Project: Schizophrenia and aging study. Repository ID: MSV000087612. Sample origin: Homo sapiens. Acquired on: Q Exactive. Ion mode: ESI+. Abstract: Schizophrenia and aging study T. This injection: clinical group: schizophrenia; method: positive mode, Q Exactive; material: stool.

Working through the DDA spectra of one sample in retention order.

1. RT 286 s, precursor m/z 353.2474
m/z 95.086, Int. 8 "C7H11+"
m/z 107.086, Int. 12 "C8H11+"
m/z 109.101, Int. 10 "C8H13+"
m/z 119.086, Int. 14 "C9H11+"
m/z 133.101, Int. 8 "C10H13+"
m/z 145.101, Int. 17 "C11H13+"
m/z 147.117, Int. 10 "C11H15+"
m/z 157.101, Int. 9 "C12H13+"
m/z 197.133, Int. 9 "C15H17+"
m/z 199.149, Int. 12 "C15H19+"
m/z 211.148, Int. 18 "C16H19+"
m/z 229.158, Int. 10 "C16H21O+"
m/z 243.138, Int. 14 "C16H19O2+"
m/z 307.242, Int. 17 "C23H31+ loss of CH2O2"
m/z 317.226, Int. 9 "C24H29+ loss of 2 H2O"
m/z 335.237, Int. 33 "C24H31O+ loss of H2O"
m/z 336.240, Int. 10
m/z 353.248, Int. 100 "C24H33O2+ (precursor)"
Annotation: Composition C24H33O2+; not identified further. Likely class: Steroids and steroid derivatives. May be an in-source fragment.

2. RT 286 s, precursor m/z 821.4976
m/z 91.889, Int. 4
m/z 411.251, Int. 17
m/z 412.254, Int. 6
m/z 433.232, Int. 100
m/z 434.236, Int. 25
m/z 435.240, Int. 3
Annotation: No annotation.

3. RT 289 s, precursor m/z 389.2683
m/z 145.101, Int. 18 "C11H13+"
m/z 147.117, Int. 51 "C11H15+"
m/z 148.120, Int. 6
m/z 149.023, Int. 9
m/z 159.117, Int. 5 "C12H15+"
m/z 161.132, Int. 7 "C12H17+"
m/z 165.127, Int. 6 "C11H17O+"
m/z 199.148, Int. 8 "C15H19+"
m/z 211.148, Int. 6 "C16H19+"
m/z 213.164, Int. 8 "C16H21+"
m/z 307.242, Int. 11
m/z 325.252, Int. 100 "C23H33O+ loss of CH2O2 + H2O"
m/z 326.256, Int. 26
m/z 335.237, Int. 13 "C24H31O+ loss of 3 H2O"
m/z 353.247, Int. 25 "C24H33O2+ loss of 2 H2O"
m/z 354.251, Int. 8
m/z 371.258, Int. 59 "C24H35O3+ loss of H2O"
m/z 372.261, Int. 17
Annotation: Level 3: related to the [M+H-H2O]+ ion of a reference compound, CC(C=CC(=O)O)C1CCC2C3CCC4CC(O)CCC4(C)C3CC(O)C12C, with +O (+15.9949 Da). Ion formula C24H37O4+. The link is tentative.

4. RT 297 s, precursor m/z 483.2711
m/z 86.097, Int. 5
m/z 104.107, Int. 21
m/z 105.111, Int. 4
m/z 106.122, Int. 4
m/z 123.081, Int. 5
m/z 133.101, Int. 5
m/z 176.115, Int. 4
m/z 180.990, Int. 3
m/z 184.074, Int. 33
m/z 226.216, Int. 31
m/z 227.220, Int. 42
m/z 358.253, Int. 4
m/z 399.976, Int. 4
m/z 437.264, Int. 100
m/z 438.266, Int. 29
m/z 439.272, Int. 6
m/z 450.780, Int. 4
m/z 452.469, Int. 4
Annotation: Not annotated.

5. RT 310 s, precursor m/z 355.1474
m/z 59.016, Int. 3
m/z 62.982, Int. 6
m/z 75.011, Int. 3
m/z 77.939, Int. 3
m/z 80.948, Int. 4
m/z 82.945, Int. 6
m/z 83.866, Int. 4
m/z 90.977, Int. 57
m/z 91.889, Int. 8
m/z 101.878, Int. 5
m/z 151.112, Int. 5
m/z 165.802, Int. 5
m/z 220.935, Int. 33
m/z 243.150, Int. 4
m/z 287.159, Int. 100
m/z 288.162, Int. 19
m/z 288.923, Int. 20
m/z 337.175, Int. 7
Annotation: No confident match or formula.

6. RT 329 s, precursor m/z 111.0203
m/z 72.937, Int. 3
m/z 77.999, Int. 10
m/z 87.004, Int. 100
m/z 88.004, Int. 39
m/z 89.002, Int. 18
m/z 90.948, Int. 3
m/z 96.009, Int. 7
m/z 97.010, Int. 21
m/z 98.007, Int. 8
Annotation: Unassigned.

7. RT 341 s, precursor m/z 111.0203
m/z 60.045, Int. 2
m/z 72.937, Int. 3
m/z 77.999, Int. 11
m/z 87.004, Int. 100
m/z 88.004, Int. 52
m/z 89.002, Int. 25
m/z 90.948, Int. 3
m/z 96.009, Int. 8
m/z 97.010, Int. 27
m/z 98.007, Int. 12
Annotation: No confident match or formula.
